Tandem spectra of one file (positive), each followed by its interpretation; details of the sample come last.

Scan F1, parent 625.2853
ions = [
    (66.0293,533),
    (85.0290,1879,"C4H5O2+"),
    (95.0859,1593,"C7H11+"),
    (97.0288,1561,"C5H5O2+"),
    (99.0446,1055,"C5H7O2+"),
    (103.0402,1091),
    (109.0287,9302,"C6H5O2+"),
    (109.1015,5449,"C8H13+"),
    (119.0859,2649,"C9H11+"),
    (121.1010,1121,"C9H13+"),
    (127.0391,10000,"C6H7O3+"),
    (133.1011,1045,"C10H13+"),
    (135.1168,8750,"C10H15+"),
    (137.0957,799,"C9H13O+"),
    (145.0497,2281,"C6H9O4+"),
    (151.1474,855,"C11H19+"),
    (175.1477,5088,"C13H19+"),
    (187.0605,1305,"C8H11O5+"),
    (193.1587,9092,"C13H21O+"),
    (209.0799,737),
    (211.1690,9316,"C13H23O2+"),
    (235.0598,764,"C12H11O5+"),
    (253.0714,1716,"C12H13O6+"),
    (271.0807,2373,"C12H15O7+"),
    (336.2379,1075),
    (350.2061,692),
    (358.0042,726),
    (379.1018,759,"C18H19O9+"),
    (397.1112,1135),
    (617.9653,837)
]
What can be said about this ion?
Composition C31H45O13+; not identified further. Retention time: 5.1 min.

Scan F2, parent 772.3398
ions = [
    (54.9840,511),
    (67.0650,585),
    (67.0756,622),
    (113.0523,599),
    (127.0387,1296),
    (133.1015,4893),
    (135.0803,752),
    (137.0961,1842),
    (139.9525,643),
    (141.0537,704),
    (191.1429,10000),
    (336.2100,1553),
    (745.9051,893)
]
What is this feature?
No annotation. Retention time: 5.2 min.

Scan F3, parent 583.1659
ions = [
    (60.8888,132),
    (69.0343,307),
    (73.0291,228),
    (81.0341,187),
    (85.0292,448,"C4H5O2+"),
    (97.0291,313),
    (99.0444,254),
    (109.0286,423,"C6H5O2+"),
    (127.0394,622,"C6H7O3+"),
    (130.8580,157),
    (145.0495,183),
    (165.1662,158),
    (173.0601,264),
    (174.7849,177),
    (191.0703,1371,"C11H11O3+"),
    (198.8795,191),
    (205.0856,394),
    (219.0657,746,"C12H11O4+"),
    (231.0659,709,"C13H11O4+"),
    (233.0826,365),
    (235.0601,3140,"C12H11O5+"),
    (237.0767,432,"C12H13O5+"),
    (249.0755,526,"C13H13O5+"),
    (259.0586,936),
    (277.0706,10000,"C14H13O6+"),
    (287.9638,177),
    (288.2509,169),
    (319.0795,212),
    (379.1036,379),
    (403.1032,659,"C20H19O9+ (C6H12O6 lost)"),
    (421.1116,1979,"C20H21O10+ (C6H10O5 lost)"),
    (437.0569,197),
    (523.3453,191),
    (565.1588,218),
    (583.1653,542,"precursor")
]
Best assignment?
Ion formula probably C26H31O15+. Retention time: 5.2 min.

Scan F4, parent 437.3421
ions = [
    (57.9465,490),
    (64.0376,513),
    (82.8699,652),
    (86.0331,522),
    (95.0859,1509,"C7H11+"),
    (109.1010,1012,"C8H13+"),
    (119.0859,810,"C9H11+"),
    (121.1014,812,"C9H13+"),
    (145.1003,1042),
    (159.1170,727,"C12H15+"),
    (161.1319,773,"C12H17+"),
    (161.8224,717),
    (173.1324,1255,"C13H17+"),
    (175.1479,1219,"C13H19+"),
    (183.1183,561),
    (187.1477,1991,"C14H19+"),
    (189.1634,945,"C14H21+"),
    (201.1644,1211,"C15H21+"),
    (214.2444,601),
    (241.1969,795),
    (255.2088,729),
    (336.2152,1137),
    (336.2539,1213),
    (437.3416,10000,"precursor")
]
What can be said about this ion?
Composition C30H45O2+; not identified further. Retention time: 5.3 min.

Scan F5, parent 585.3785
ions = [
    (61.0291,486,"C2H5O2+"),
    (73.0291,2874,"C3H5O2+"),
    (81.0703,514,"C6H9+"),
    (95.0862,1067,"C7H11+"),
    (107.0856,421,"C8H11+"),
    (109.1015,483,"C8H13+"),
    (115.0392,839,"C5H7O3+"),
    (119.0858,420,"C9H11+"),
    (121.1013,777,"C9H13+"),
    (133.1011,443,"C10H13+"),
    (135.1170,427,"C10H15+"),
    (145.1010,545,"C11H13+"),
    (147.1169,781,"C11H15+"),
    (149.1326,556,"C11H17+"),
    (157.1019,394),
    (159.1171,882,"C12H15+"),
    (161.1326,834,"C12H17+"),
    (171.1167,477,"C13H15+"),
    (173.1326,513,"C13H17+"),
    (175.1478,879,"C13H19+"),
    (179.1428,607,"C12H19O+"),
    (185.1327,755,"C14H17+"),
    (187.1488,1121,"C14H19+"),
    (213.1642,537,"C16H21+"),
    (215.1798,831,"C16H23+"),
    (221.1535,1571,"C14H21O2+"),
    (225.1644,454,"C17H21+"),
    (229.1945,2053,"C17H25+"),
    (253.1945,484,"C19H25+"),
    (289.2161,543,"C19H29O2+"),
    (313.2153,386),
    (339.2313,602,"C23H31O2+"),
    (420.3017,643),
    (435.3256,10000,"C30H43O2+ (C5H10O5 lost)"),
    (453.3354,2222,"C30H45O3+ (C5H8O4 lost)"),
    (585.3792,1519,"precursor")
]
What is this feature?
Composition C35H53O7+; not identified further. Retention time: 5.4 min.
Chance of each structure for C35H54O8 [M+H-H2O]+: UNII-HKA5772VF6, C=C(C)C1OC23OC1CC(C)C2C1(C)CCC24CC25CCC(OC2OCC(O)C(O)C2O)C(C)(C)C5CCC4C1(C)C3O 0.10; none of these 0.90

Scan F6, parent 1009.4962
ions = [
    (347.0946,2073,"C12H20NaO10+"),
    (625.3702,416,"C35H54NaO8+"),
    (685.3910,1049,"C37H58NaO10+"),
    (949.4741,226,"C47H74NaO18+ (C2H4O2 lost)"),
    (1009.4971,10000,"precursor")
]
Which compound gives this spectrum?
Ion C49H78NaO20+, likely [M+Na]+ of C49H78O20; structure open. Class: Prenol lipids. Retention time: 5.4 min.

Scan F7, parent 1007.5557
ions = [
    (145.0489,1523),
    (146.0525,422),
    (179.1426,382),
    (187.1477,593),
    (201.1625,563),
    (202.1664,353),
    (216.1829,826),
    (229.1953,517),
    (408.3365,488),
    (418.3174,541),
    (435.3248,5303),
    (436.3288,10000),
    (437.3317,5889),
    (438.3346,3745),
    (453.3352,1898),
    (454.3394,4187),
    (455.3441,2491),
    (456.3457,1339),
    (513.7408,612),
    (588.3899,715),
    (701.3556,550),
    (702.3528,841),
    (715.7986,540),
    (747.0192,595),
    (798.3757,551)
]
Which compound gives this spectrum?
Not annotated. Retention time: 5.4 min.

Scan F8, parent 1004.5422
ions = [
    (85.0290,1837,"C4H5O2+"),
    (95.0861,673,"C7H11+"),
    (97.0288,807,"C5H5O2+"),
    (109.1016,395),
    (127.0392,911,"C6H7O3+"),
    (135.1172,322),
    (145.0493,1769,"C6H9O4+"),
    (145.1013,276),
    (147.1165,298),
    (149.1326,267),
    (159.1169,353),
    (161.1327,380),
    (163.0599,553,"C6H11O5+"),
    (163.1481,388),
    (175.1475,280),
    (177.1638,311),
    (179.1433,289),
    (185.1333,440,"C14H17+"),
    (187.1483,488,"C14H19+"),
    (199.1484,306),
    (201.1629,707),
    (213.1632,630,"C16H21+"),
    (215.1801,720,"C16H23+"),
    (221.1539,606,"C14H21O2+"),
    (227.1786,313),
    (229.1943,654,"C17H25+"),
    (247.1702,291),
    (253.1953,309),
    (281.2266,267),
    (339.2320,495,"C23H31O2+"),
    (407.3340,530),
    (417.3159,588,"C30H41O+"),
    (435.3256,10000,"C30H43O2+"),
    (453.3358,3774,"C30H45O3+"),
    (567.3677,411,"C35H51O6+"),
    (585.3806,591,"C35H53O7+")
]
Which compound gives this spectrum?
Ion C49H82NO20+, likely [M+NH4]+ of C49H78O20; structure open. Class: Steroids and steroid derivatives. Retention time: 5.4 min.

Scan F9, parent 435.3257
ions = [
    (81.0705,351,"C6H9+"),
    (95.0859,1130,"C7H11+"),
    (97.1013,479,"C7H13+"),
    (109.1014,583,"C8H13+"),
    (119.0856,407,"C9H11+"),
    (121.1014,972,"C9H13+"),
    (123.1168,725,"C9H15+"),
    (133.1011,407,"C10H13+"),
    (145.1015,564,"C11H13+"),
    (157.1009,392,"C12H13+"),
    (159.1172,578,"C12H15+"),
    (161.1319,536,"C12H17+"),
    (163.1490,356,"C12H19+"),
    (173.1328,583,"C13H17+"),
    (175.1482,563,"C13H19+"),
    (183.1168,731,"C14H15+"),
    (185.1320,675,"C14H17+"),
    (187.1479,815,"C14H19+"),
    (197.1310,505),
    (201.1637,700,"C15H21+"),
    (213.1634,536,"C16H21+"),
    (215.1796,602,"C16H23+"),
    (225.1641,360,"C17H21+"),
    (227.1797,664,"C17H23+"),
    (229.1946,797,"C17H25+"),
    (239.1799,626,"C18H23+ (C12H20O2 lost)"),
    (253.1944,1329,"C19H25+ (C11H18O2 lost)"),
    (279.2104,380,"C21H27+ (C9H16O2 lost)"),
    (281.2243,410),
    (299.1996,400,"C20H27O2+ (C10H16 lost)"),
    (325.2152,370,"C22H29O2+ (C8H14 lost)"),
    (339.2318,538,"C23H31O2+ (C7H12 lost)"),
    (361.2876,393,"C27H37+ (C3H6O2 lost)"),
    (365.2448,465),
    (417.3146,481,"C30H41O+ (H2O lost)"),
    (435.3260,10000,"precursor")
]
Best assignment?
Composition C30H43O2+; not identified further. May be an in-source fragment of F5. Retention time: 5.4 min.

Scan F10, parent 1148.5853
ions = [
    (81.0341,245),
    (85.0289,4019,"C4H5O2+"),
    (95.0860,489,"C7H11+"),
    (97.0288,1650,"C5H5O2+"),
    (99.0444,848,"C5H7O2+"),
    (103.0393,4609,"C4H7O3+"),
    (109.0286,1060,"C6H5O2+"),
    (127.0391,10000,"C6H7O3+"),
    (145.0495,9478,"C6H9O4+"),
    (145.1006,214),
    (161.1324,322),
    (163.0600,8511,"C6H11O5+"),
    (169.0495,312),
    (187.0600,1116,"C8H11O5+"),
    (187.1483,369),
    (201.1635,252),
    (205.0705,900,"C8H13O6+"),
    (213.1637,241),
    (215.1794,326),
    (221.1533,329),
    (229.1949,453,"C17H25+"),
    (253.0704,635,"C12H13O6+"),
    (259.0812,231),
    (271.0810,3716,"C12H15O7+"),
    (289.0915,2893,"C12H17O8+"),
    (307.1021,5776,"C12H19O9+"),
    (339.2329,295),
    (403.1230,310),
    (407.3321,392),
    (415.1243,216),
    (417.3146,453,"C30H41O+"),
    (433.1340,357),
    (435.3255,6021,"C30H43O2+"),
    (451.1439,309),
    (453.3362,2355,"C30H45O3+"),
    (469.1543,311)
]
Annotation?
Ion C55H90NO24+, likely [M+NH4]+ of C55H86O24; structure open. Class: Prenol lipids. Retention time: 5.5 min.

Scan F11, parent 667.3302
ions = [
    (50.9746,554),
    (59.9459,587),
    (72.9008,579),
    (201.0362,1022,"C6H10NaO6+"),
    (250.2380,737),
    (258.0296,692),
    (311.2341,833,"C20H32NaO+"),
    (406.7411,560),
    (487.2633,1063),
    (489.2823,8809,"C26H42NaO7+ (C6H10O6 lost)"),
    (565.4747,631),
    (667.3290,10000,"precursor")
]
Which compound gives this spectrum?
Ion C32H52NaO13+, likely [M+Na]+ of C32H52O13; structure open. Class: Prenol lipids. Retention time: 5.6 min.

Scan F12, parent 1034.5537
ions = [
    (85.0289,8242,"C4H5O2+"),
    (91.0396,529,"C3H7O3+"),
    (95.0860,489,"C7H11+"),
    (97.0288,2191,"C5H5O2+"),
    (99.0444,336),
    (109.0288,634,"C6H5O2+"),
    (109.1011,302),
    (121.1019,268),
    (127.0391,4673,"C6H7O3+"),
    (133.1016,339),
    (145.0495,10000,"C6H9O4+"),
    (145.1012,318),
    (147.1168,354),
    (159.1163,267),
    (161.1321,432,"C12H17+"),
    (163.0601,4211,"C6H11O5+"),
    (173.1329,247),
    (175.1488,282),
    (185.1323,318),
    (187.1483,555,"C14H19+"),
    (199.1480,542,"C15H19+"),
    (201.1635,915,"C15H21+"),
    (215.1792,411,"C16H23+"),
    (221.1533,468,"C14H21O2+"),
    (227.1801,243),
    (229.1953,397),
    (247.1685,483,"C16H23O2+"),
    (247.2045,266),
    (289.0900,414),
    (325.1131,1752,"C12H21O10+"),
    (407.3294,557,"C29H43O+"),
    (417.3150,528,"C30H41O+"),
    (435.3256,6675,"C30H43O2+"),
    (453.3362,3120,"C30H45O3+"),
    (779.3732,233),
    (877.5119,260)
]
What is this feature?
Ion C50H84NO21+, likely [M+NH4]+ of C50H80O21; structure open. Retention time: 5.8 min.

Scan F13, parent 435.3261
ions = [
    (50.0397,270),
    (81.0706,551,"C6H9+"),
    (93.0967,285),
    (95.0860,934,"C7H11+"),
    (107.0860,583,"C8H11+"),
    (109.1016,573,"C8H13+"),
    (121.1014,511,"C9H13+"),
    (131.0860,368,"C10H11+"),
    (135.1177,360,"C10H15+"),
    (145.1011,684,"C11H13+"),
    (147.1170,493,"C11H15+"),
    (149.1323,531,"C11H17+"),
    (157.1010,399,"C12H13+"),
    (159.1170,627,"C12H15+"),
    (171.1168,615,"C13H15+"),
    (177.1635,430,"C13H21+"),
    (185.1328,531,"C14H17+"),
    (187.1484,1052,"C14H19+"),
    (213.1642,492,"C16H21+"),
    (215.1819,399),
    (229.1950,1035,"C17H25+"),
    (239.1794,720,"C18H23+ (C12H20O2 lost)"),
    (251.1780,510),
    (253.1950,941,"C19H25+ (C11H18O2 lost)"),
    (281.2263,616,"C21H29+ (C9H14O2 lost)"),
    (295.2415,357,"C22H31+ (C8H12O2 lost)"),
    (336.2792,609),
    (336.3367,700),
    (351.2322,475,"C24H31O2+ (C6H12 lost)"),
    (392.2692,350),
    (407.9833,359),
    (417.3147,841,"C30H41O+ (H2O lost)"),
    (435.3252,10000,"precursor")
]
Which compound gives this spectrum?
Composition C30H43O2+; not identified further. Retention time: 5.9 min.

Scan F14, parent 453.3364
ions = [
    (81.0706,797,"C6H9+"),
    (95.0860,2837,"C7H11+"),
    (107.0856,618,"C8H11+"),
    (109.1015,1553,"C8H13+"),
    (119.0860,858,"C9H11+"),
    (121.1015,1009,"C9H13+"),
    (123.1165,778,"C9H15+"),
    (133.1014,949,"C10H13+"),
    (135.1172,922,"C10H15+"),
    (143.0848,776,"C11H11+"),
    (147.1166,759,"C11H15+"),
    (149.1325,922,"C11H17+"),
    (159.1167,918,"C12H15+"),
    (161.1320,1372,"C12H17+"),
    (171.1161,963,"C13H15+"),
    (173.1327,679,"C13H17+"),
    (175.1477,1085,"C13H19+"),
    (177.1628,742),
    (185.1329,1019,"C14H17+"),
    (187.1490,1334,"C14H19+"),
    (189.1653,899),
    (197.1341,648),
    (199.1467,710),
    (201.1637,1880,"C15H21+"),
    (215.1795,939,"C16H23+"),
    (221.1532,1298),
    (225.1632,633),
    (229.1956,1147),
    (239.1791,806,"C18H23+"),
    (243.2105,860),
    (269.3229,551),
    (281.2247,1018),
    (325.2156,790),
    (407.3329,1504,"C29H43O+ (CH2O2 lost)"),
    (435.3258,10000,"C30H43O2+ (H2O lost)"),
    (453.3366,5879,"precursor")
]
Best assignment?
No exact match. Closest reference: Betulonic acid, C=C(C)C1CCC2(C(=O)O)CCC3(C)C(CCC4C5(C)CCC(=O)C(C)(C)C5CCC43C)C12 ([M+H]+ 455.3520), shifted by -2.0157 (-H2). Likely C30H44O3, observed as [M+H]+. Treat the relationship as a lead only. Retention time: 5.9 min.

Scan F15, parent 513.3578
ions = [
    (81.0705,710,"C6H9+"),
    (83.0863,717,"C6H11+"),
    (91.0116,651),
    (94.9211,630),
    (95.0859,3828,"C7H11+"),
    (109.1020,1016,"C8H13+"),
    (121.1015,1476,"C9H13+"),
    (123.1174,820,"C9H15+"),
    (133.1016,999,"C10H13+"),
    (135.1167,1216,"C10H15+"),
    (137.1328,952,"C10H17+"),
    (147.1163,1161,"C11H15+"),
    (149.1327,1945,"C11H17+"),
    (161.1330,929,"C12H17+"),
    (163.9371,663),
    (177.1641,4399,"C13H21+"),
    (183.1174,855,"C14H15+"),
    (187.1494,934),
    (201.1633,1400,"C15H21+"),
    (203.1796,2795,"C15H23+"),
    (204.9331,831),
    (227.1795,764,"C17H23+"),
    (229.1952,1552,"C17H25+"),
    (237.1628,859,"C18H21+"),
    (239.1788,784,"C18H23+"),
    (253.1965,1074,"C19H25+"),
    (259.1700,853,"C17H23O2+"),
    (281.2256,910,"C21H29+"),
    (283.1707,1069,"C19H23O2+"),
    (295.2422,1320,"C22H31+"),
    (336.2908,1265),
    (336.3277,1705),
    (407.3309,1871,"C29H43O+ (C3H6O4 lost)"),
    (417.3157,1028,"C30H41O+ (C2H8O4 lost)"),
    (435.3255,10000,"C30H43O2+ (C2H6O3 lost)"),
    (436.9175,854)
]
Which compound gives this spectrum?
Composition C32H49O5+; not identified further. Retention time: 5.9 min.

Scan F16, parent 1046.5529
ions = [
    (85.0289,2524,"C4H5O2+"),
    (95.0859,855,"C7H11+"),
    (97.0288,2622,"C5H5O2+"),
    (109.1015,466,"C8H13+"),
    (115.0392,1938,"C5H7O3+"),
    (121.1015,307),
    (127.0390,1050,"C6H7O3+"),
    (145.0495,1819,"C6H9O4+"),
    (147.1171,326),
    (157.0495,5786,"C7H9O4+"),
    (159.1169,329),
    (161.1319,464,"C12H17+"),
    (163.0604,460,"C6H11O5+"),
    (173.1324,371),
    (175.0600,7612,"C7H11O5+"),
    (175.1488,431,"C13H19+"),
    (177.1639,303),
    (185.1323,407,"C14H17+"),
    (187.1479,390),
    (201.1635,507,"C15H21+"),
    (213.1639,371),
    (215.1794,609,"C16H23+"),
    (221.1541,425,"C14H21O2+"),
    (229.1948,956,"C17H25+"),
    (247.1690,281),
    (253.1954,390),
    (281.2256,411,"C21H29+"),
    (325.2166,292),
    (339.2327,338),
    (389.3199,369),
    (407.3309,586,"C29H43O+"),
    (417.3141,644,"C30H41O+"),
    (435.3254,10000,"C30H43O2+"),
    (453.3363,2157,"C30H45O3+"),
    (609.3768,360),
    (627.3896,597,"C37H55O8+")
]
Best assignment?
Ion C51H84NO21+, likely [M+NH4]+ of C51H80O21; structure open. Class: Steroids and steroid derivatives. Retention time: 5.9 min.

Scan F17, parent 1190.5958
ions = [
    (85.0289,4893,"C4H5O2+"),
    (95.0859,424,"C7H11+"),
    (97.0288,3174,"C5H5O2+"),
    (99.0445,885,"C5H7O2+"),
    (103.0393,4382,"C4H7O3+"),
    (109.0286,1008,"C6H5O2+"),
    (109.1014,297),
    (115.0391,1207,"C5H7O3+"),
    (121.1014,256),
    (127.0391,10000,"C6H7O3+"),
    (145.0495,8672,"C6H9O4+"),
    (157.0495,4116,"C7H9O4+"),
    (161.1325,284),
    (163.0600,7959,"C6H11O5+"),
    (175.0600,5210,"C7H11O5+"),
    (187.0603,1071,"C8H11O5+"),
    (187.1478,235),
    (201.1636,268),
    (205.0708,656,"C8H13O6+"),
    (215.1803,250),
    (221.1539,280),
    (223.0599,247),
    (229.1956,545,"C17H25+"),
    (253.0706,610,"C12H13O6+"),
    (271.0810,3037,"C12H15O7+"),
    (281.2275,264),
    (289.0916,2563,"C12H17O8+"),
    (307.1019,4194,"C12H19O9+"),
    (339.2309,236),
    (389.3242,304),
    (407.3306,531,"C29H43O+"),
    (417.3147,410,"C30H41O+"),
    (435.3257,5835,"C30H43O2+"),
    (453.3378,1100,"C30H45O3+"),
    (463.1445,236),
    (495.3470,241)
]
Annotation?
Ion C57H92NO25+, likely [M+NH4]+ of C57H88O25; structure open. Retention time: 6.0 min.

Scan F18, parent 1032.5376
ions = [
    (77.9111,333),
    (85.0289,6670,"C4H5O2+"),
    (91.0395,374),
    (95.0863,297),
    (97.0290,2355,"C5H5O2+"),
    (109.0291,520,"C6H5O2+"),
    (114.9879,333),
    (127.0390,3569,"C6H7O3+"),
    (145.0495,10000,"C6H9O4+"),
    (163.0599,4172,"C6H11O5+"),
    (209.8689,353),
    (231.1739,806,"C16H23O+"),
    (244.8815,307),
    (245.8256,296),
    (298.3351,387),
    (309.2178,349),
    (325.1127,1542,"C12H21O10+"),
    (334.0578,340),
    (359.8782,371),
    (405.3132,871),
    (433.3102,3430,"C30H41O2+"),
    (451.3203,5107,"C30H43O3+"),
    (553.9573,348),
    (650.2845,319),
    (658.4155,368),
    (770.3923,373)
]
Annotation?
Ion C50H82NO21+, likely [M+NH4]+ of C50H78O21; structure open. Retention time: 6.1 min.

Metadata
Sample origin: Canistrum seidelianum
Acquired on: Orbitrap Fusion
Study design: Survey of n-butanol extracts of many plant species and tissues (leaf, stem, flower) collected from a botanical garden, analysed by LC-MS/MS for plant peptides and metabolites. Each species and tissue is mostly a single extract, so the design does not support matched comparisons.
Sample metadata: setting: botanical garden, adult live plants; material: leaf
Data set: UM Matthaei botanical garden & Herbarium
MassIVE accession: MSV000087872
